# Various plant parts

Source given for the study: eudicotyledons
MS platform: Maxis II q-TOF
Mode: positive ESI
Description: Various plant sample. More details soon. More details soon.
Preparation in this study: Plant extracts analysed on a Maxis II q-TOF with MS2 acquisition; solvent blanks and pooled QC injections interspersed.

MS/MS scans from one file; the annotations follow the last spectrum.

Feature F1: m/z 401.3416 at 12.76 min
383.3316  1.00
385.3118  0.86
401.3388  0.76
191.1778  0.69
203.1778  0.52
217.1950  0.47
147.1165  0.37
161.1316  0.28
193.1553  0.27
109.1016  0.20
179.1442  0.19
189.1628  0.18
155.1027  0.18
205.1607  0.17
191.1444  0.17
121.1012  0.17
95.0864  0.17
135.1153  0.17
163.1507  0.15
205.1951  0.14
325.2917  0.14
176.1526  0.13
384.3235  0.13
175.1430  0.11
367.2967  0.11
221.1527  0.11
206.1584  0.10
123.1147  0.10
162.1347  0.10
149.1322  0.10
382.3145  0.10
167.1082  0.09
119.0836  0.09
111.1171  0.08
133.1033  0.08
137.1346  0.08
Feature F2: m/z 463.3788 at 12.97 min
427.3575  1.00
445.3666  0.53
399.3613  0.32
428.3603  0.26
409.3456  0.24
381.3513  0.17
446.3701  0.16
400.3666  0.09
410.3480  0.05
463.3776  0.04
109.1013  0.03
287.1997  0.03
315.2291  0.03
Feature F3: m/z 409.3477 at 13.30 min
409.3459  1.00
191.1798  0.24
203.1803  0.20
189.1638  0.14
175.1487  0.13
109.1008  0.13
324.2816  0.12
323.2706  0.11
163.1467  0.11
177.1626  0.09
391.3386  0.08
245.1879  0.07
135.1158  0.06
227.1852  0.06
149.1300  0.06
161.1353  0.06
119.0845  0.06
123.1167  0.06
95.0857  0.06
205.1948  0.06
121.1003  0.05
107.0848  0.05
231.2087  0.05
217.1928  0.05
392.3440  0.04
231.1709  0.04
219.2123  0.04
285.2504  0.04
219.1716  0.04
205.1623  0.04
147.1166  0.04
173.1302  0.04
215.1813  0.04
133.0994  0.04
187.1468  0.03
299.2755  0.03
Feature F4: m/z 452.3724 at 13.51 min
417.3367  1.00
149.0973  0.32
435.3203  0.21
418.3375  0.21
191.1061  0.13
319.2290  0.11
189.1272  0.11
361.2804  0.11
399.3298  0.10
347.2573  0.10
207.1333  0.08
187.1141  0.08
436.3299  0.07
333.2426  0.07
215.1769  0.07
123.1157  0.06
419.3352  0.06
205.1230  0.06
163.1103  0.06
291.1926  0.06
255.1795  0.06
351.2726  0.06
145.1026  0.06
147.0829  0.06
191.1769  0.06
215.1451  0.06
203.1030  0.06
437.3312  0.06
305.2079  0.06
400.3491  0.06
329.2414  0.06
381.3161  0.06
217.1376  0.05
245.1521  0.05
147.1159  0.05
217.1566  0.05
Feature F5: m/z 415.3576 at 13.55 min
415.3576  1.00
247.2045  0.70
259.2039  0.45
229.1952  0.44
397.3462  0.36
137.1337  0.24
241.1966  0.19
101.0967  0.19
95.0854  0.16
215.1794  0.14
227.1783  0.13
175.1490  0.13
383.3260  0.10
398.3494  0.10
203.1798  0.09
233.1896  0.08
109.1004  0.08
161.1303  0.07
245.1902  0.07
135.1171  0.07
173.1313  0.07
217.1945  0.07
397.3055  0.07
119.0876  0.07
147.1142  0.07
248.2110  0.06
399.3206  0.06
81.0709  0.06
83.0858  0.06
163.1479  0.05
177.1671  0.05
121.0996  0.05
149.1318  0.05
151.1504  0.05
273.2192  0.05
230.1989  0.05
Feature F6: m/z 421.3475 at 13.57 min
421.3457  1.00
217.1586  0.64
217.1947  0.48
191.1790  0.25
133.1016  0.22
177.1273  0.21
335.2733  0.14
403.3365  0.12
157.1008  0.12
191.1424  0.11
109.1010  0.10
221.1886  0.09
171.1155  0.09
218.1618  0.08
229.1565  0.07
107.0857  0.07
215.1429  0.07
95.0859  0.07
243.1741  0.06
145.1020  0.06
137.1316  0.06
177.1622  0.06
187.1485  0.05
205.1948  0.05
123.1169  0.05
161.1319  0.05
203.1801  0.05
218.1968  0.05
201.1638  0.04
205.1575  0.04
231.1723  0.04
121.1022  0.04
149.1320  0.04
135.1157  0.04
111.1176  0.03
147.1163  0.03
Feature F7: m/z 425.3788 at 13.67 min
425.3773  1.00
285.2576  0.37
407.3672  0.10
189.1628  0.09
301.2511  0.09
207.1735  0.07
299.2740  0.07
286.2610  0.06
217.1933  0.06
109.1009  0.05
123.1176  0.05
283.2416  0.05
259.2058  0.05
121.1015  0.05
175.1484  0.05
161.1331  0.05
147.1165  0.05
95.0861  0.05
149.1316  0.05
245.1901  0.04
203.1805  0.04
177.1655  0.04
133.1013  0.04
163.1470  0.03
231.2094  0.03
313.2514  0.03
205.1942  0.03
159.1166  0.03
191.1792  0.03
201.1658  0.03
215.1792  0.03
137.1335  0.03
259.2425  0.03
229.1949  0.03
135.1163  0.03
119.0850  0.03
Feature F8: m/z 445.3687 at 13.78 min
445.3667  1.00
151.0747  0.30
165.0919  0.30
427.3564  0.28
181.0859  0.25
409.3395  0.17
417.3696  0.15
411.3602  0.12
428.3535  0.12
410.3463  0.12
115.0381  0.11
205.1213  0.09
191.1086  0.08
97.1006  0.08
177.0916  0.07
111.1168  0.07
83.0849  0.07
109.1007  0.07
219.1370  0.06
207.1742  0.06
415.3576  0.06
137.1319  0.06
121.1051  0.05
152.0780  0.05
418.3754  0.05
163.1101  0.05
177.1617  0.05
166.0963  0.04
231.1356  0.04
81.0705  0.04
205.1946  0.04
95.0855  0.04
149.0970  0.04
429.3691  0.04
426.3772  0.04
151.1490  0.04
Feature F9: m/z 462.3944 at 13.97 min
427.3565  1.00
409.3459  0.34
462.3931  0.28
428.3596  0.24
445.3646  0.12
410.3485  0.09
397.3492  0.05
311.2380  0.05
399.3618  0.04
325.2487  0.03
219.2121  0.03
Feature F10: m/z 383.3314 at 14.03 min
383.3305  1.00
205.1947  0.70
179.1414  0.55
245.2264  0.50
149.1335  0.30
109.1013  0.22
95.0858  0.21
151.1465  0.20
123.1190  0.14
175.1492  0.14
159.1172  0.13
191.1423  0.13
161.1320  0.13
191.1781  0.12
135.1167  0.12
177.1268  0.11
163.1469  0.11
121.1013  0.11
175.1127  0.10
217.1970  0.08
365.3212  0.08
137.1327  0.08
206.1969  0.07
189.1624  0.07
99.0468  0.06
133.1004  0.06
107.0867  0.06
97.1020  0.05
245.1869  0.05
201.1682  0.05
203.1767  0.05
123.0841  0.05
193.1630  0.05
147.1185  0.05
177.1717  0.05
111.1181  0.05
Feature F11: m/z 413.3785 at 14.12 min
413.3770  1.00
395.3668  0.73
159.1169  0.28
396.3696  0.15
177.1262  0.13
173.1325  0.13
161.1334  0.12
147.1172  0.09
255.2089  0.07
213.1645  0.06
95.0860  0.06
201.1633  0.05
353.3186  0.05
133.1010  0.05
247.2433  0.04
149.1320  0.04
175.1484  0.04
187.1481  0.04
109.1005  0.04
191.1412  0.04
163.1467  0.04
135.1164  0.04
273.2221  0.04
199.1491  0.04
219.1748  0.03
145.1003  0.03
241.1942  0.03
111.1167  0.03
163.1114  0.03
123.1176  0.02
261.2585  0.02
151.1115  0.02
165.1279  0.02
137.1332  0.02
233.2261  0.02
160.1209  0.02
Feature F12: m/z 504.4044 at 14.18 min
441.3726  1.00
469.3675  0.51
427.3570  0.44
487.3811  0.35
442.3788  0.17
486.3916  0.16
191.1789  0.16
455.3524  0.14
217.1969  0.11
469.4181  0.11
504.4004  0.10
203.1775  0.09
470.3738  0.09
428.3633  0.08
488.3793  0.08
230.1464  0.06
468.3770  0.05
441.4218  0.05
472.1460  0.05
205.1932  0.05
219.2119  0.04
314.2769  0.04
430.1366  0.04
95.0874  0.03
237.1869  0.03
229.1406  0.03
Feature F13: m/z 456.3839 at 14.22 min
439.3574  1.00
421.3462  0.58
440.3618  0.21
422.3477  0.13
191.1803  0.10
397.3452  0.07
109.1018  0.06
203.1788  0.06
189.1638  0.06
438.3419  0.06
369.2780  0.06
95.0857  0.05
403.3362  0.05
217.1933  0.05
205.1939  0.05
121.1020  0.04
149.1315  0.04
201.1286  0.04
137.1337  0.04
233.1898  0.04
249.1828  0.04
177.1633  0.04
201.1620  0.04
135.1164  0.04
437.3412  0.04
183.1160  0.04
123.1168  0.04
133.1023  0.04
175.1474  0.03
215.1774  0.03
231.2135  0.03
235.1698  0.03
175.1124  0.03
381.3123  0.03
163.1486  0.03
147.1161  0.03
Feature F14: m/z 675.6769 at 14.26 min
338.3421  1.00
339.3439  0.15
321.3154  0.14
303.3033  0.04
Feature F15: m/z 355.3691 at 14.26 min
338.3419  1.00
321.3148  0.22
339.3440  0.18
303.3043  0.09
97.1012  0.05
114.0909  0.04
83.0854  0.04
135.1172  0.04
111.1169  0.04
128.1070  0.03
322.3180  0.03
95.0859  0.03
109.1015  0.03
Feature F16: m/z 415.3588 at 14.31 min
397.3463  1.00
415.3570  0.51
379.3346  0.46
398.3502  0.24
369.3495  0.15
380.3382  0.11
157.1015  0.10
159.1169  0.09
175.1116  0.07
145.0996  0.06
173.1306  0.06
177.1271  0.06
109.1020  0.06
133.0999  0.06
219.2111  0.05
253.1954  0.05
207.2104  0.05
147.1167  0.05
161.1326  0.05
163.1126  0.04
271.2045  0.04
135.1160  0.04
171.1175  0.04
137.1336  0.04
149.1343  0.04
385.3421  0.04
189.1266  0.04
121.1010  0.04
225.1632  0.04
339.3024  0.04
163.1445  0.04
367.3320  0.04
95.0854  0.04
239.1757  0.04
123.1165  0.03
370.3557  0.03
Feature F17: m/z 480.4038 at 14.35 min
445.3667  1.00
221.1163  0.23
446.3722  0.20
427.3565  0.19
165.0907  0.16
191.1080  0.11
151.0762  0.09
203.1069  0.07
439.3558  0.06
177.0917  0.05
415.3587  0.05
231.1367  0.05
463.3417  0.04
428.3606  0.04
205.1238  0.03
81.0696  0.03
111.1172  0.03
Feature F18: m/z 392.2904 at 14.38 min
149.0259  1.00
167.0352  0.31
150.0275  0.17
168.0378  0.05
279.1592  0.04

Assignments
F1 (401.3416): Composition C27H45O2+; not identified further.
Peaks: 95.0864 C7H11+; 109.1016 C8H13+; 111.1171 C8H15+; 189.1628 C14H21+; 205.1951 C15H25+; 217.1950 C16H25+; 221.1527 C14H21O2+; 383.3316 C27H43O+ (loss of H2O); 385.3118 C26H41O2+ (loss of CH4); 401.3388 C27H45O2+ precursor
Candidates for C27H44O2 [M+H]+, with the chance of each: 18% 25-epoxycholesterol, CC(CCC1OC1(C)C)C1CCC2C3CC=C4CC(O)CCC4(C)C3CCC12C; 82% something else
F2 (463.3788): Composition C29H51O4+; not identified further.
Peaks: 381.3513 C28H45+ (loss of CH6O4); 399.3613 C28H47O+ (loss of CH2O2 + H2O); 409.3456 C29H45O+ (loss of 3 H2O); 427.3575 C29H47O2+ (loss of 2 H2O); 445.3666 C29H49O3+ (loss of H2O); 463.3776 C29H51O4+ precursor
F3 (409.3477): Composition C29H45O+; not identified further.
Peaks: 95.0857 C7H11+; 107.0848 C8H11+; 109.1008 C8H13+; 189.1638 C14H21+; 191.1798 C14H23+; 203.1803 C15H23+; 205.1948 C15H25+; 324.2816 C24H36+•; 409.3459 C29H45O+ precursor
F4 (452.3724): Unknown.
F5 (415.3576): Composition C28H47O2+; not identified further.
Peaks: 83.0858 C6H11+; 95.0854 C7H11+; 101.0967 C6H13O+; 109.1004 C8H13+; 203.1798 C15H23+; 215.1794 C16H23+; 217.1945 C16H25+; 227.1783 C17H23+; 229.1952 C17H25+; 233.1896 C16H25O+; 245.1902 C17H25O+; 247.2045 C17H27O+; 397.3462 C28H45O+ (loss of H2O); 415.3576 C28H47O2+ precursor
F6 (421.3475): Composition C30H45O+; not identified further.
Peaks: 95.0859 C7H11+; 107.0857 C8H11+; 109.1010 C8H13+; 111.1176 C8H15+; 137.1316 C10H17+; 145.1020 C11H13+; 157.1008 C12H13+; 177.1273 C12H17O+; 187.1485 C14H19+; 191.1424 C13H19O+; 191.1790 C14H23+; 201.1638 C15H21+; 203.1801 C15H23+; 205.1575 C14H21O+; 205.1948 C15H25+; 215.1429 C15H19O+; 217.1586 C15H21O+; 217.1947 C16H25+; 243.1741 C17H23O+; 335.2733 C25H35+ (loss of C5H10O); 403.3365 C30H43+ (loss of H2O); 421.3457 C30H45O+ precursor
F7 (425.3788): Composition C30H49O+; not identified further.
Peaks: 95.0861 C7H11+; 109.1009 C8H13+; 119.0850 C9H11+; 159.1166 C12H15+; 189.1628 C14H21+; 191.1792 C14H23+; 205.1942 C15H25+; 207.1735 C14H23O+; 215.1792 C16H23+; 229.1949 C17H25+; 231.2094 C17H27+; 245.1901 C17H25O+; 259.2058 C18H27O+; 259.2425 C19H31+; 283.2416 C21H31+; 285.2576 C21H33+; 299.2740 C22H35+; 301.2511 C21H33O+; 313.2514 C22H33O+; 407.3672 C30H47+ (loss of H2O); 425.3773 C30H49O+ precursor
F8 (445.3687): Composition C29H49O3+; not identified further.
Peaks: 81.0705 C6H9+; 83.0849 C6H11+; 95.0855 C7H11+; 97.1006 C7H13+; 109.1007 C8H13+; 111.1168 C8H15+; 115.0381 C5H7O3+; 137.1319 C10H17+; 149.0970 C10H13O+; 151.0747 C9H11O2+; 151.1490 C11H19+; 165.0919 C10H13O2+; 177.0916 C11H13O2+; 181.0859 C10H13O3+; 205.1213 C13H17O2+; 205.1946 C15H25+; 207.1742 C14H23O+; 219.1370 C14H19O2+; 415.3576 C28H47O2+ (loss of CH2O); 427.3564 C29H47O2+ (loss of H2O); 445.3667 C29H49O3+ precursor
F9 (462.3944): C29H52NO3+; most likely C29H48O3 as [M+NH4]+. No structure assigned.
Peaks: 399.3618 C28H47O+ (loss of CH5NO2); 409.3459 C29H45O+ (loss of 2 H2O + NH3); 427.3565 C29H47O2+ (loss of H2O + NH3); 462.3931 C29H52NO3+ precursor
F10 (383.3314): Composition C27H43O+; not identified further.
Peaks: 95.0858 C7H11+; 97.1020 C7H13+; 109.1013 C8H13+; 137.1327 C10H17+; 159.1172 C12H15+; 175.1127 C12H15O+; 177.1268 C12H17O+; 191.1423 C13H19O+; 205.1947 C15H25+; 245.2264 C18H29+; 365.3212 C27H41+ (loss of H2O); 383.3305 C27H43O+ precursor
F11 (413.3785): Composition C29H49O+; not identified further. Likely class: Steroids and steroid derivatives.
Peaks: 95.0860 C7H11+; 109.1005 C8H13+; 145.1003 C11H13+; 159.1169 C12H15+; 173.1325 C13H17+; 187.1481 C14H19+; 199.1491 C15H19+; 201.1633 C15H21+; 213.1645 C16H21+; 219.1748 C15H23O+; 241.1942 C18H25+; 247.2433 C18H31+; 273.2221 C19H29O+; 353.3186 C26H41+ (loss of C3H8O); 395.3668 C29H47+ (loss of H2O); 413.3770 C29H49O+ precursor
F12 (504.4044): Composition C31H54NO4+; not identified further.
Peaks: 191.1789 C14H23+; 219.2119 C16H27+; 427.3570 C29H47O2+ (loss of C2H7NO2); 441.3726 C30H49O2+ (loss of CH5NO2); 455.3524 C30H47O3+ (loss of CH7NO); 469.3675 C31H49O3+ (loss of H2O + NH3); 486.3916 C31H52NO3+ (loss of H2O); 504.4004 C31H54NO4+ precursor
F13 (456.3839): Composition C30H50NO2+; not identified further.
Peaks: 95.0857 C7H11+; 109.1018 C8H13+; 189.1638 C14H21+; 191.1803 C14H23+; 203.1788 C15H23+; 369.2780 C25H37O2+ (loss of C5H13N); 397.3452 C28H45O+ (loss of C2H5NO); 403.3362 C30H43+ (loss of 2 H2O + NH3); 421.3462 C30H45O+ (loss of H2O + NH3); 439.3574 C30H47O2+ (loss of NH3)
F14 (675.6769): Composition C44H87N2O2+; not identified further. Likely class: Fatty Acyls.
Peaks: 321.3154 C22H41O+; 338.3421 C22H44NO+
F15 (355.3691): Tentative composition C22H47N2O+.
Peaks: 83.0854 C6H11+; 97.1012 C7H13+; 114.0909 C6H12NO+; 338.3419 C22H44NO+ (loss of NH3)
F16 (415.3588): Composition C28H47O2+; not identified further.
Peaks: 109.1020 C8H13+; 157.1015 C12H13+; 159.1169 C12H15+; 163.1126 C11H15O+; 171.1175 C13H15+; 175.1116 C12H15O+; 177.1271 C12H17O+; 189.1266 C13H17O+; 207.2104 C15H27+; 219.2111 C16H27+; 271.2045 C19H27O+; 369.3495 C27H45+ (loss of CH2O2); 379.3346 C28H43+ (loss of 2 H2O); 397.3463 C28H45O+ (loss of H2O); 415.3570 C28H47O2+ precursor
F17 (480.4038): C29H54NO4+; most likely C29H50O4 as [M+NH4]+. No structure assigned. Likely class: Prenol lipids.
Peaks: 151.0762 C9H11O2+; 165.0907 C10H13O2+; 177.0917 C11H13O2+; 203.1069 C13H15O2+; 221.1163 C13H17O3+; 231.1367 C15H19O2+; 415.3587 C28H47O2+ (loss of CH7NO2); 427.3565 C29H47O2+ (loss of 2 H2O + NH3); 445.3667 C29H49O3+ (loss of H2O + NH3)
F18 (392.2904): Not annotated.
